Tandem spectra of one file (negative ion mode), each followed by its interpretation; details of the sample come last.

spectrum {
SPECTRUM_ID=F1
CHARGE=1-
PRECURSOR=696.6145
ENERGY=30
(254.2501, 43)
(283.2648, 42) "C18H35O2-"
(284.2657, 49)
(408.3852, 90) "C26H50NO2-"
(602.5880, 42) "C40H76NO2- (C2H6O4 lost)"
(650.6097, 1000) "C41H80NO4- (CH2O2 lost)"
(651.6142, 207)
}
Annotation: Composition C42H82NO6-; not identified further. Estimated probability 1.00. RT 18.3 min.

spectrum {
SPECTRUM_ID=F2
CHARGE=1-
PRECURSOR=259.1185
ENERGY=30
(57.0351, 344) "C3H5O-"
(59.0138, 440) "C2H3O2-"
(87.0088, 829) "C3H3O3-"
(259.1192, 1000) "C12H19O6- (precursor)"
}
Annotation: Composition C12H19O6-; not identified further. Estimated probability 0.99. RT 18.3 min.

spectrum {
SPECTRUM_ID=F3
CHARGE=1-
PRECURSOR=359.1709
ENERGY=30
(59.0137, 1000) "C2H3O2-"
(87.0091, 272) "C3H3O3-"
(113.0613, 170) "C6H9O2-"
(166.1637, 181)
}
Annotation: Composition C17H27O8-; not identified further. Estimated probability 0.94. RT 18.3 min.

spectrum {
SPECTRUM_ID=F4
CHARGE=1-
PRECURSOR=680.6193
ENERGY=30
(223.2065, 102) "C15H27O-"
(249.2222, 75) "C17H29O-"
(335.3320, 79) "C23H43O-"
(352.3582, 85) "C23H46NO-"
(353.3421, 54) "C23H45O2-"
(378.3740, 301) "C25H48NO-"
(394.3681, 53) "C25H48NO2-"
(572.5773, 43) "C39H74NO-"
(588.5736, 63) "C39H74NO2- (C3H8O3 lost)"
(590.5882, 114) "C39H76NO2- (C3H6O3 lost)"
(620.5987, 1000) "C40H78NO3- (C2H4O2 lost)"
(621.6020, 173)
}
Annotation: Likely formula C40H79NO3 ([M+CH3COO]-, ion C42H82NO5-). Likely class: Sphingolipids. Estimated probability 0.99. RT 18.4 min.

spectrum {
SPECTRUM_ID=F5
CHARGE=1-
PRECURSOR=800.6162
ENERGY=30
(140.0121, 56) "C2H7NO4P-"
(148.9522, 197) "C2NO5P-•"
(267.2328, 501) "C17H31O2-"
(281.2487, 264) "C18H33O2-"
(295.2641, 1000) "C19H35O2-"
(296.2681, 56)
(325.3112, 315) "C21H41O2-"
(339.3268, 93) "C22H43O2-"
(353.3428, 181) "C23H45O2-"
(800.6154, 216) "C45H87NO8P- (precursor)"
}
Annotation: PE 40:1, C45H88NO8P, [M-H]-; phosphatidylethanolamine by its class-specific fragments. RT 18.4 min.

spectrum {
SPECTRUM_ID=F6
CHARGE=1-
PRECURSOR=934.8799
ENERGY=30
(229.2690, 80)
(260.8228, 84)
(650.6078, 1000) "C41H80NO4-"
(651.6173, 144)
}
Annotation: Composition C59H116NO6-; not identified further. Estimated probability 0.95. RT 18.4 min.
Chance of each structure for C59H117NO6 [M-H]-: CCCCCCCCCCCCCCCCCC(=O)OCCCCCCCCCCCCCCCCCCCCCCC(=O)NC(CO)C(O)C(O)CCCCCCCCCCCCCC 0.18; other 0.82

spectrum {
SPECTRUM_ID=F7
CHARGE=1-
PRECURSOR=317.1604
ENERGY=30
(57.0344, 161) "C3H5O-"
(59.0137, 1000) "C2H3O2-"
(74.0807, 125)
(87.0087, 259) "C3H3O3-"
(95.0501, 133) "C6H7O-"
(99.0454, 490) "C5H7O2-"
(113.0609, 219) "C6H9O2-"
(235.9733, 186)
(317.1589, 311) "C15H25O7- (precursor)"
}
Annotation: Composition C15H25O7-; not identified further. Estimated probability 0.92. RT 18.4 min.

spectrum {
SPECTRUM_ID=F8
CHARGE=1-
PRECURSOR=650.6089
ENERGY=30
(223.2067, 33) "C15H27O-"
(236.2383, 18) "C16H30N-"
(249.2221, 19) "C17H29O-"
(254.2489, 70) "C16H32NO-"
(266.2489, 16) "C17H32NO-"
(284.2596, 28) "C17H34NO2-"
(337.3478, 110) "C23H45O-"
(365.3424, 42) "C24H45O2-"
(382.3688, 34) "C24H48NO2-"
(383.3531, 64) "C24H47O3-"
(390.3744, 19) "C26H48NO-"
(408.3848, 138) "C26H50NO2-"
(424.3795, 58) "C26H50NO3-"
(426.3953, 18) "C26H52NO3-"
(602.5887, 89) "C40H76NO2- (CH4O2 lost)"
(618.5831, 25) "C40H76NO3- (CH4O lost)"
(632.5989, 47) "C41H78NO3- (H2O lost)"
(650.6094, 1000) "C41H80NO4- (precursor)"
}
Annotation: Composition C41H80NO4-; not identified further. Estimated probability 1.00. RT 18.4 min.

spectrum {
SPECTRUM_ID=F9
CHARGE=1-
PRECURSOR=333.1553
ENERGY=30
(56.9274, 160)
(59.0139, 1000) "C2H3O2-"
(87.0088, 299) "C3H3O3-"
(95.0505, 292) "C6H7O-"
(113.0614, 223) "C6H9O2-"
(273.1358, 207)
(333.1526, 278) "C15H25O8- (precursor)"
}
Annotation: Composition C15H25O8-; not identified further. Estimated probability 0.98. RT 18.4 min.

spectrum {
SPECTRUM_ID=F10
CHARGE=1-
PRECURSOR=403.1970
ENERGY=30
(59.0139, 1000) "C2H3O2-"
(76.9775, 172)
(97.0656, 256) "C6H9O-"
(113.0609, 238) "C6H9O2-"
(122.0287, 179)
(125.8778, 175)
(293.8400, 223)
(403.1971, 219) "C19H31O9- (precursor)"
}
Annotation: Composition C19H31O9-; not identified further. Estimated probability 0.99. RT 18.4 min.

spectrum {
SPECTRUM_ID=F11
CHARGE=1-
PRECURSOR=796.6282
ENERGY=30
(112.9855, 1000) "C2F3O2-"
(145.0502, 163) "C6H9O4-"
(287.3519, 80)
(399.4925, 89)
(495.3353, 87)
}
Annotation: Composition C44H85F3NO7-; not identified further. This ion alone may not settle the call. Estimated probability 0.91. RT 18.4 min.

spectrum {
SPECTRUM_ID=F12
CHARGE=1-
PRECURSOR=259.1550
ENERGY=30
(59.0139, 751) "C2H3O2-"
(73.0294, 283) "C3H5O2-"
(87.0087, 1000) "C3H3O3-"
(122.9022, 188)
(159.8984, 171)
(194.8701, 177)
(259.1546, 578) "C13H23O5- (precursor)"
}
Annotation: Composition C13H23O5-; not identified further. Estimated probability 0.99. RT 18.4 min.

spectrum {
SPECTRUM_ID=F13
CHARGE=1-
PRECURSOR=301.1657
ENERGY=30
(59.0139, 1000) "C2H3O2-"
(87.0091, 225) "C3H3O3-"
(113.0612, 181) "C6H9O2-"
(121.0292, 496) "C7H5O2-"
(159.0833, 180)
(268.2205, 204)
(301.1632, 295) "C15H25O6- (precursor)"
}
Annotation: Composition C15H25O6-; not identified further. Estimated probability 0.99. RT 18.4 min.

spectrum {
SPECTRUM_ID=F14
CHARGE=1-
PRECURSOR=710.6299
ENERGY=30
(254.2489, 40) "C16H32NO-"
(337.3477, 45) "C23H45O-"
(408.3845, 80) "C26H50NO2-"
(602.5893, 53) "C40H76NO2-"
(650.6096, 1000) "C41H80NO4- (C2H4O2 lost)"
(651.6130, 159)
}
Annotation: Composition C43H84NO6-; not identified further. Estimated probability 1.00. RT 18.4 min.

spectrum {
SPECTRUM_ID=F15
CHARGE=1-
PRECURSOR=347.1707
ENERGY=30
(59.0137, 1000) "C2H3O2-"
(71.0137, 190) "C3H3O2-"
(87.0090, 166) "C3H3O3-"
(235.2800, 182)
(253.2167, 173)
}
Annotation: Composition C16H27O8-; not identified further. Estimated probability 0.99. RT 18.4 min.

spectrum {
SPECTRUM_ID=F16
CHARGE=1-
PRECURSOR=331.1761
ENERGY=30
(59.0138, 1000) "C2H3O2-"
(87.0089, 146) "C3H3O3-"
(115.0404, 90) "C5H7O3-"
(121.8864, 80)
(271.1211, 97)
(299.2474, 79)
(331.1786, 176) "C16H27O7- (precursor)"
}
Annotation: Composition C16H27O7-; not identified further. Estimated probability 0.98. RT 18.4 min.

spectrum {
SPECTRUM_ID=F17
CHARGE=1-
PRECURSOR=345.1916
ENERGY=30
(57.0347, 213) "C3H5O-"
(59.0138, 1000) "C2H3O2-"
(87.0092, 237) "C3H3O3-"
(99.0455, 177) "C5H7O2-"
(113.0608, 180) "C6H9O2-"
(256.8153, 183)
}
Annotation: Composition C17H29O7-; not identified further. Estimated probability 0.98. RT 18.4 min.

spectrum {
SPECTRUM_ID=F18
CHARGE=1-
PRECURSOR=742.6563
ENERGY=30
(281.2486, 45) "C18H33O2-"
(397.3688, 145) "C25H49O3-"
(440.4110, 93) "C27H54NO3-"
(452.4108, 77) "C28H54NO3-"
(682.6355, 1000) "C42H84NO5- (C2H4O2 lost)"
(683.6390, 181)
}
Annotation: [M+CH3COO]- of Cer 42:0;O4, C42H85NO5. Estimated probability 0.99. RT 18.4 min.

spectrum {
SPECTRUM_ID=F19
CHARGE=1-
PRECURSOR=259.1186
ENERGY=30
(57.0341, 189) "C3H5O-"
(59.0138, 414) "C2H3O2-"
(82.0816, 198)
(87.0087, 934) "C3H3O3-"
(87.0456, 201) "C4H7O2-"
(99.9152, 179)
(113.0608, 195) "C6H9O2-"
(259.1194, 1000) "C12H19O6- (precursor)"
}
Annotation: Composition C12H19O6-; not identified further. Estimated probability 0.99. RT 18.4 min.

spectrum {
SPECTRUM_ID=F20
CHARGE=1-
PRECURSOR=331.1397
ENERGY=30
(59.0138, 1000) "C2H3O2-"
(87.0088, 155) "C3H3O3-"
(107.9163, 68)
(125.8940, 79)
(133.0876, 79) "C6H13O3-"
(211.1314, 74)
(255.8248, 75)
(271.1185, 145) "C13H19O6- (C2H4O2 lost)"
}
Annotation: Composition C15H23O8-; not identified further. Estimated probability 0.99. RT 18.4 min.

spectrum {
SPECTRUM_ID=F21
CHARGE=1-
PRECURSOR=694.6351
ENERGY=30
(101.0728, 52)
(120.0977, 47)
(223.2091, 65)
(249.2246, 74)
(283.2653, 64) "C18H35O2-"
(320.0198, 45)
(392.3903, 319) "C26H50NO-"
(408.3840, 84) "C26H50NO2-"
(568.8038, 46)
(602.5896, 68) "C40H76NO2- (C3H8O3 lost)"
(634.6139, 1000) "C41H80NO3- (C2H4O2 lost)"
(635.6151, 193)
}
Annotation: Likely formula C41H81NO3 ([M+CH3COO]-, ion C43H84NO5-). Likely class: Sphingolipids. Estimated probability 0.97. RT 18.4 min.

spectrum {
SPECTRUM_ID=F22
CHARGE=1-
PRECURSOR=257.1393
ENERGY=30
(57.0347, 304) "C3H5O-"
(153.0922, 373) "C9H13O2-"
(197.0825, 283) "C10H13O4- (C3H8O lost)"
(257.1404, 1000) "C13H21O5- (precursor)"
}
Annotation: Composition C13H21O5-; not identified further. Estimated probability 0.97. RT 18.4 min.
Chance of each structure for C13H22O5 [M-H]-: propyl 6-(2-methyl-1,3-dioxolan-2-yl)-3-oxohexanoate, CCCOC(=O)CC(=O)CCCC1(C)OCCO1 0.09; 3-acetyl-1,1-di(propan-2-yloxy)pentane-2,4-dione, CC(=O)C(C(C)=O)C(=O)C(OC(C)C)OC(C)C 0.07; other 0.84

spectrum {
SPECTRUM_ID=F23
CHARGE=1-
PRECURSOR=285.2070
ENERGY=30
(59.0139, 904) "C2H3O2-"
(87.0090, 247) "C3H3O3-"
(121.0298, 792) "C7H5O2-"
(267.1973, 219) "C16H27O3- (H2O lost)"
(285.2076, 1000) "C16H29O4- (precursor)"
}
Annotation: Composition C16H29O4-; not identified further. Estimated probability 1.00. RT 18.5 min.

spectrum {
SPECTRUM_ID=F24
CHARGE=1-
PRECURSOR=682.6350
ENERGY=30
(378.3748, 180) "C25H48NO-"
(397.3674, 65)
(440.4109, 45) "C27H54NO3-"
(452.4128, 45)
(574.5977, 67)
(590.5898, 80) "C39H76NO2- (C3H8O3 lost)"
(622.6141, 1000) "C40H80NO3- (C2H4O2 lost)"
(623.6176, 156)
(682.6354, 334) "C42H84NO5- (precursor)"
}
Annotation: Composition C42H84NO5-; not identified further. Likely class: Sphingolipids. Estimated probability 1.00. RT 18.5 min.

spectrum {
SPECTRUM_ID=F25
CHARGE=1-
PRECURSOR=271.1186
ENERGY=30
(59.0138, 351) "C2H3O2-"
(81.8845, 278)
(87.0086, 648) "C3H3O3-"
(183.1033, 450) "C10H15O3- (C3H4O3 lost)"
(209.2688, 279)
(227.1297, 357) "C12H19O4- (CO2 lost)"
(271.1190, 1000) "C13H19O6- (precursor)"
}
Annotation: Composition C13H19O6-; not identified further. Estimated probability 0.99. RT 18.5 min.

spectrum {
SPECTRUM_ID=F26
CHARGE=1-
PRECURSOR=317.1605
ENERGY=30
(57.0346, 233) "C3H5O-"
(59.0138, 1000) "C2H3O2-"
(87.0087, 401) "C3H3O3-"
(99.0453, 619) "C5H7O2-"
(113.0607, 156) "C6H9O2-"
(141.0172, 169)
(143.0718, 174) "C7H11O3-"
(235.9740, 302)
(317.1613, 371) "C15H25O7- (precursor)"
}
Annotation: Ion formula probably C15H25O7-. Estimated probability 0.84. RT 18.5 min.

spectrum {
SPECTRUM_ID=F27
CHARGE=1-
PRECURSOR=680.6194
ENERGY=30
(100.9337, 73)
(121.8866, 58)
(235.2068, 93) "C16H27O-"
(253.2180, 100) "C16H29O2-"
(257.9498, 64)
(287.7215, 64)
(324.0588, 66)
(353.3437, 74)
(378.3195, 49)
(378.3766, 199)
(392.3914, 191)
(438.3973, 62)
(472.2755, 56)
(570.5657, 56)
(590.5882, 150) "C39H76NO2- (C3H6O3 lost)"
(620.5981, 1000) "C40H78NO3- (C2H4O2 lost)"
(621.6024, 252)
}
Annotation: [M+CH3COO]- of Cer 40:1;O2, C40H79NO3. Estimated probability 0.91. RT 18.5 min.

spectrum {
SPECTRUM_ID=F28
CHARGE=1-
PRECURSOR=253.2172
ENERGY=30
(86.8901, 112)
(171.1027, 135)
(209.1550, 503) "C13H21O2- (C3H8 lost)"
(253.2169, 1000) "C16H29O2- (precursor)"
}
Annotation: Composition C16H29O2-; not identified further. Possibly formed in the source. Estimated probability 0.99. RT 18.5 min.

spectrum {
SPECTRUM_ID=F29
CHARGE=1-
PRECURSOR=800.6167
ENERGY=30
(140.0121, 192) "C2H7NO4P-"
(188.0396, 180)
(196.0382, 199) "C5H11NO5P-"
(267.2334, 1000) "C17H31O2-"
(281.2495, 581) "C18H33O2-"
(295.2639, 426) "C19H35O2-"
(325.3111, 320) "C21H41O2-"
(353.3427, 392) "C23H45O2-"
(486.0702, 208)
(800.6231, 216) "C45H87NO8P- (precursor)"
}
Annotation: Lipid: PE 40:1 (C45H88NO8P, [M-H]-). RT 18.5 min.

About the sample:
Species: Caenorhabditis elegans
Acquired on: Thermo Orbitrap ID-X Tribrid
Preparation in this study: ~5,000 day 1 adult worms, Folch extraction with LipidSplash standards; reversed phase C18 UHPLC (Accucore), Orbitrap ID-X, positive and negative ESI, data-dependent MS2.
Genotype: wild type
Medium: NGM plates with OP50, 51 mM NaCl
Time: day 1 adult
Method: negative mode lipidomics, C18
Material: whole worms (day 1 adults)
Project: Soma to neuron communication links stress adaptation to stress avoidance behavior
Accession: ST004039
